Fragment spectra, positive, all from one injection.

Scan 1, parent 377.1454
• (84.0807 69)
• (86.0964 110)
• (120.0803 70)
• (140.1068 125)
• (172.0864 312) C10H10N3+
• (198.0665 131) C11H8N3O+ loss of C6H13NO5
• (200.0813 67) C11H10N3O+ loss of C6H11NO5
• (200.1271 94)
• (216.0770 112) C11H10N3O2+ loss of C6H11NO4
• (243.0872 834) C12H11N4O2+ loss of C5H10O4
• (244.0898 106)
• (246.1333 96)
• (375.2112 76)
• (377.1452 999) precursor
Call: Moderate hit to Riboflavin, Cc1cc2nc3c(=O)[nH]c(=O)nc-3n(CC(O)C(O)C(O)CO)c2cc1C; C17H20N4O6 as [M+H]+. The formula is firmer than the structure. Belongs to Organoheterocyclic compounds / Pteridines and derivatives. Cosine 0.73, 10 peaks. Retention 300 s.

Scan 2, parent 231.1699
• (72.0809 999) C4H10N+ loss of C7H13NO3
• (73.0847 48)
• (84.0810 49) C5H10N+ loss of C6H13NO3
• (86.0966 142) C5H12N+ loss of C6H11NO3
• (105.0691 37)
• (132.1017 114) C6H14NO2+ loss of C5H9NO
• (185.1647 34)
• (231.1701 191) precursor
Call: Likely formula C11H22N2O3 ([M+H]+, ion C11H23N2O3+). Likely class: Carboxylic acids and derivatives. (p = 0.99). Retention 303 s.
Possible structures for C11H22N2O3 [M+H]+ (probability): Valylleucine, CC(C)CC(NC(=O)C(N)C(C)C)C(=O)O 8%; ValylIsoleucine, CCC(C)C(NC(=O)C(N)C(C)C)C(=O)O 5%; other 87%

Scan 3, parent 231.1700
• (72.0807 999) C4H10N+ loss of C7H13NO3
• (73.0842 58)
• (86.0963 166) C5H12N+ loss of C6H11NO3
• (132.1015 107) C6H14NO2+ loss of C5H9NO
• (231.1701 147) precursor
Call: Likely formula C11H22N2O3 ([M+H]+, ion C11H23N2O3+). Likely class: Carboxylic acids and derivatives. (p = 0.99). Retention 301 s.
Possible structures for C11H22N2O3 [M+H]+ (probability): Valylleucine, CC(C)CC(NC(=O)C(N)C(C)C)C(=O)O 8%; ValylIsoleucine, CCC(C)C(NC(=O)C(N)C(C)C)C(=O)O 5%; other 87%

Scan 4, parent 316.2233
• (70.0652 116) C4H8N+
• (72.0806 48) C4H10N+
• (84.0435 46) C4H6NO+
• (84.0809 113) C5H10N+
• (86.0966 999) C5H12N+
• (87.0990 50)
• (105.0699 56) C8H9+
• (120.0803 142) C8H10N+ loss of C7H20N2O4
• (129.1021 81) C6H13N2O+ loss of C9H17NO3
• (132.1019 78) C6H14NO2+ loss of C9H16N2O2
• (157.1331 803) C8H17N2O+ loss of C7H13NO3
• (158.1352 87)
• (170.0588 45) C11H8NO+ loss of C4H22N2O3
• (185.1280 589) C9H17N2O2+ loss of C6H13NO2
Call: Likely formula C15H29N3O4 ([M+H]+, ion C15H30N3O4+). (p = 0.98). Retention 295 s.
Possible structures for C15H29N3O4 [M+H]+ (probability): Ala-Ile-Ile, CCC(C)C(NC(=O)C(NC(=O)C(C)N)C(C)CC)C(=O)O 8%; Ala-Ile-Leu, CCC(C)C(NC(=O)C(C)N)C(=O)NC(CC(C)C)C(=O)O 6%; Ala-Leu-Ile, CCC(C)C(NC(=O)C(CC(C)C)NC(=O)C(C)N)C(=O)O 5%; Ala-Leu-Leu, CC(C)CC(NC(=O)C(CC(C)C)NC(=O)C(C)N)C(=O)O 3%; other 78%

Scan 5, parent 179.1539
• (81.0446 53) C4H5N2+ loss of C7H14
• (122.0835 157) C7H10N2+•
• (123.0917 168) C7H11N2+ loss of C4H8
• (136.0988 224) C8H12N2+•
• (137.1067 91) C8H13N2+ loss of C3H6
• (138.1143 77)
• (149.1080 122) C9H13N2+ loss of C2H6
• (150.1151 71) C9H14N2+•
• (165.1380 206) C10H17N2+ loss of CH2
• (179.1537 999) precursor
Call: Ion formula C11H19N2+; adduct and structure open. (p = 0.99). Retention 316 s.

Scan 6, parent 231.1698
• (72.0808 999) C4H10N+ loss of C7H13NO3
• (84.0803 51) C5H10N+ loss of C6H13NO3
• (86.0966 223) C5H12N+ loss of C6H11NO3
• (105.0693 90) C8H9+ loss of C3H14N2O3
• (116.0697 47) C5H10NO2+ loss of C6H13NO
• (120.0817 43)
• (132.1016 112) C6H14NO2+ loss of C5H9NO
• (231.1694 157) precursor
Call: Likely formula C11H22N2O3 ([M+H]+, ion C11H23N2O3+). Likely class: Carboxylic acids and derivatives. (p = 0.98). Retention 304 s.
Possible structures for C11H22N2O3 [M+H]+ (probability): Valylleucine, CC(C)CC(NC(=O)C(N)C(C)C)C(=O)O 8%; ValylIsoleucine, CCC(C)C(NC(=O)C(N)C(C)C)C(=O)O 5%; other 87%

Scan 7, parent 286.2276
• (70.0650 39) C4H8N+
• (79.0544 47) C6H7+
• (84.0815 56) C5H10N+
• (86.0968 87) C5H12N+
• (103.0545 70) C8H7+ loss of C10H21N3
• (105.0699 819) C8H9+ loss of C10H19N3
• (106.0727 56)
• (120.0806 34) C8H10N+ loss of C10H18N2
• (122.0835 44)
• (128.0712 46)
• (129.1027 48)
• (165.1385 206) C10H17N2+ loss of C8H11N
• (195.1855 35) C12H23N2+ loss of C6H5N
• (286.2273 999) precursor
Call: Level 4: C18H27N3 | [M+H]+. Retention 319 s.

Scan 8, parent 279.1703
• (70.0651 147)
• (84.0809 192) C5H10N+ loss of C10H13NO3
• (86.0965 699) C5H12N+ loss of C10H11NO3
• (103.0543 92) C8H7+ loss of C7H16N2O3
• (105.0705 65)
• (107.0491 54)
• (116.0713 64)
• (120.0805 999) C8H10N+ loss of C7H13NO3
• (121.0860 66)
• (129.1025 107)
• (166.0866 72) C9H12NO2+ loss of C6H11NO
• (219.1853 79)
• (279.1707 146) precursor
Call: [M+H]+ of C15H22N2O3. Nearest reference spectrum H-Leu-Phe-OH, CC(C)CC(N)C(=O)NC(Cc1ccccc1)C(=O)O; the fit is partial, so an isomer is as likely. Alternative with the same formula: H-Phe-Leu-OH (CC(C)CC(NC(=O)C(N)Cc1ccccc1)C(=O)O). Compound class: Organic acids and derivatives / Carboxylic acids and derivatives. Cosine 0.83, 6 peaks. Retention 297 s.

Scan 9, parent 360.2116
• (70.0648 130) C4H8N+
• (86.0963 999) C5H12N+
• (120.0807 139) C8H10N+
• (129.1024 135) C6H13N2O+
• (132.1020 121) C6H14NO2+
• (141.1017 142) C7H13N2O+
• (156.1015 130) C8H14NO2+
• (166.0858 104) C9H12NO2+ loss of C7H18N2O4
• (188.0702 155) C11H10NO2+ loss of C5H20N2O4
• (201.1229 627) C9H17N2O3+ loss of C7H13NO3
• (205.0968 166)
• (228.1346 220) C10H18N3O3+ loss of C6H12O3
• (229.1180 481) C10H17N2O4+ loss of C6H13NO2
• (246.1442 136) C10H20N3O4+ loss of C6H10O2
Call: Likely formula C16H29N3O6 ([M+H]+, ion C16H30N3O6+). (p = 0.94). Retention 312 s.
Possible structures for C16H29N3O6 [M+H]+ (probability): Leu-Asp-Ile, CCC(C)C(NC(=O)C(CC(=O)O)NC(=O)C(N)CC(C)C)C(=O)O 10%; Ile-Asp-Ile, CCC(C)C(N)C(=O)NC(CC(=O)O)C(=O)NC(C(=O)O)C(C)CC 8%; Leu-Asp-Leu, CC(C)CC(N)C(=O)NC(CC(=O)O)C(=O)NC(CC(C)C)C(=O)O 6%; Ile-Asp-Leu, CCC(C)C(N)C(=O)NC(CC(=O)O)C(=O)NC(CC(C)C)C(=O)O 4%; other 72%

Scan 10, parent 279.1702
• (70.0651 181) C4H8N+
• (84.0807 199) C5H10N+ loss of C10H13NO3
• (86.0965 748) C5H12N+ loss of C10H11NO3
• (87.1003 49)
• (103.0540 81)
• (105.0699 60)
• (110.0699 48)
• (116.0706 75) C5H10NO2+ loss of C10H13NO
• (120.0808 999) C8H10N+ loss of C7H13NO3
• (121.0831 99)
• (129.1022 159) C6H13N2O+ loss of C9H10O2
• (166.0873 66)
• (219.1862 112)
• (279.1708 128) precursor
Call: [M+H]+, C15H22N2O3, CC(C)CC(N)C(=O)NC(Cc1ccccc1)C(=O)O, H-Leu-Phe-OH [level 2] Stereochemistry is not determined. Class: Carboxylic acids and derivatives. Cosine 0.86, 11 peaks. Retention 296 s.

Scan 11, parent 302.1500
• (70.0655 160) C4H8N+
• (84.0812 89) C5H10N+
• (86.0963 156) C5H12N+
• (114.0546 130) C5H8NO2+ loss of C11H12N2O
• (116.0707 162) C5H10NO2+ loss of C11H10N2O
• (130.0650 143) C9H8N+ loss of C7H12N2O3
• (132.0804 408) C9H10N+ loss of C7H10N2O3
• (142.0647 87) C10H8N+ loss of C6H12N2O3
• (144.0806 93) C10H10N+ loss of C6H10N2O3
• (159.0915 999) C10H11N2+ loss of C6H9NO3
• (160.0951 115)
• (170.0604 140) C11H8NO+ loss of C5H12N2O2
• (285.1225 413) C16H17N2O3+ loss of NH3
• (302.1500 167) precursor
Call: trp-pro, NC(Cc1c[nH]c2ccccc12)C(=O)N1CCCC1C(=O)O or a close isomer (C16H19N3O3, [M+H]+). Likely class: Carboxylic acids and derivatives. (p = 0.92). Retention 294 s.
Possible structures for C16H19N3O3 [M+H]+ (probability): trp-pro, NC(Cc1c[nH]c2ccccc12)C(=O)N1CCCC1C(=O)O 41%; other 59%

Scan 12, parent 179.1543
• (95.0600 50) C5H7N2+ loss of C6H12
• (122.0841 189) C7H10N2+•
• (123.0918 152) C7H11N2+ loss of C4H8
• (135.0917 63) C8H11N2+ loss of C3H8
• (136.0996 225) C8H12N2+•
• (137.1066 98) C8H13N2+ loss of C3H6
• (149.1071 155) C9H13N2+ loss of C2H6
• (150.1150 82) C9H14N2+•
• (165.1384 257) C10H17N2+ loss of CH2
• (179.1541 999) precursor
Call: Ion formula C11H19N2+; adduct and structure open. (p = 0.99). Retention 315 s.

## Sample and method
Species: Pseudoalteromonas
Mass spectrometer: impact II
Run details: extract: fresh (wet) material; material: bacterial culture from coral isolate
